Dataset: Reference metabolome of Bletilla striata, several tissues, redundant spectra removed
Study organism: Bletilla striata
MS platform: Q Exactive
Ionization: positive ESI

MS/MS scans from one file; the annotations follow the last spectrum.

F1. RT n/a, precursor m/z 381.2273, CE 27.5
55.0187 29 C3H3O+
55.0551 23 C4H7+
57.0344 29 C3H5O+
67.0551 62 C5H7+
69.0708 21 C5H9+
79.0550 59 C6H7+
81.0342 20 C5H5O+
81.0706 62 C6H9+
83.0499 25 C5H7O+
91.0549 62 C7H7+
93.0705 46 C7H9+
95.0497 47 C6H7O+
95.0861 32 C7H11+
105.0703 50 C8H9+
107.0496 100 C7H7O+
107.0860 25 C8H11+
109.0652 23 C7H9O+
109.1016 18 C8H13+
117.0703 27 C9H9+
119.0858 31 C9H11+
121.0651 21 C8H9O+
131.0492 19 C9H7O+
131.0856 29 C10H11+
133.0648 27 C9H9O+
133.1015 19 C10H13+
147.0805 28 C10H11O+
233.1539 42 C15H21O2+
335.1863 34 C19H27O5+ (loss of C2H6O)
F2. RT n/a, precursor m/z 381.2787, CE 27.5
67.0551 37 C5H7+
69.0343 100 C4H5O+
79.0549 16 C6H7+
81.0706 16 C6H9+
91.0549 8 C7H7+
93.0704 14 C7H9+
95.0498 83 C6H7O+
95.0861 19 C7H11+
105.0703 14 C8H9+
107.0496 12 C7H7O+
107.0861 16 C8H11+
109.1016 12 C8H13+
119.0859 12 C9H11+
121.1015 17 C9H13+
123.1169 10 C9H15+
131.0856 13 C10H11+
133.1016 10 C10H13+
135.0806 10 C9H11O+
145.1014 14 C11H13+
159.1169 11 C12H15+
187.1483 14 C14H19+
225.1634 10
295.2053 9
295.2416 12
313.2514 12
337.2523 9
363.2685 24 C26H35O+ (loss of H2O)
381.2788 86 C26H37O2+ precursor
F3. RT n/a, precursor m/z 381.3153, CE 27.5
55.0551 19 C4H7+
67.0551 42 C5H7+
69.0344 26 C4H5O+
69.0707 24 C5H9+
79.0550 30 C6H7+
81.0706 89 C6H9+
85.0655 18 C5H9O+
91.0549 26 C7H7+
93.0705 56 C7H9+
95.0497 19 C6H7O+
95.0861 71 C7H11+
105.0704 46 C8H9+
107.0860 57 C8H11+
109.1017 41 C8H13+
119.0860 44 C9H11+
121.1015 47 C9H13+
131.0857 25 C10H11+
133.1014 36 C10H13+
135.1170 23 C10H15+
145.1013 42 C11H13+
147.1170 28 C11H15+
157.1013 18 C12H13+
159.1171 39 C12H15+
161.1326 22 C12H17+
173.1328 20 C13H17+
187.1487 16 C14H19+
363.3065 20 C27H39+ (loss of H2O)
381.3171 100 C27H41O+ precursor
F4. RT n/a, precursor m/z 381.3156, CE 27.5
67.0551 43 C5H7+
69.0343 23 C4H5O+
69.0707 23 C5H9+
79.0549 27 C6H7+
81.0706 93 C6H9+
91.0549 33 C7H7+
93.0705 72 C7H9+
95.0496 23 C6H7O+
95.0861 61 C7H11+
105.0704 55 C8H9+
107.0860 60 C8H11+
109.1017 38 C8H13+
119.0858 56 C9H11+
121.1015 43 C9H13+
123.1169 21 C9H15+
131.0858 27 C10H11+
133.1013 32 C10H13+
135.1169 19 C10H15+
145.1012 35 C11H13+
147.1170 25 C11H15+
149.1329 19 C11H17+
157.1012 22 C12H13+
159.1169 39 C12H15+
161.1327 28 C12H17+
171.1169 22 C13H15+
173.1329 24 C13H17+
363.3053 27 C27H39+ (loss of H2O)
381.3155 100 C27H41O+ precursor
F5. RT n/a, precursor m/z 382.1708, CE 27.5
56.9656 4
57.0707 4
59.0499 3
69.0706 5 C5H9+
72.0451 10 C3H6NO+
84.0449 3
84.0814 5 C5H10N+
85.0289 7 C4H5O2+
85.0653 4
86.0970 10 C5H12N+
90.0556 63 C3H8NO2+
98.0241 12 C4H4NO2+
98.9756 5
107.0496 17 C7H7O+
108.0531 4
110.0717 7
116.0345 9 C4H6NO3+
120.0813 14 C8H10N+
124.0762 15 C7H10NO+
136.0757 7 C8H10NO+
142.0865 6 C7H12NO2+
156.0770 7
166.0865 4 C9H12NO2+
184.0968 12 C9H14NO3+
202.1077 20 C9H16NO4+
220.1180 100 C9H18NO5+

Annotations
F1 (381.2273): The ion is C21H33O6+.
F2 (381.2787): The ion is C26H37O2+.
F3 (381.3153): Ion formula probably C27H41O+. Estimated probability 0.76.
F4 (381.3156): Ion formula probably C27H41O+.
F5 (382.1708): The ion is C15H28NO10+. Likely class: Fatty Acyls.
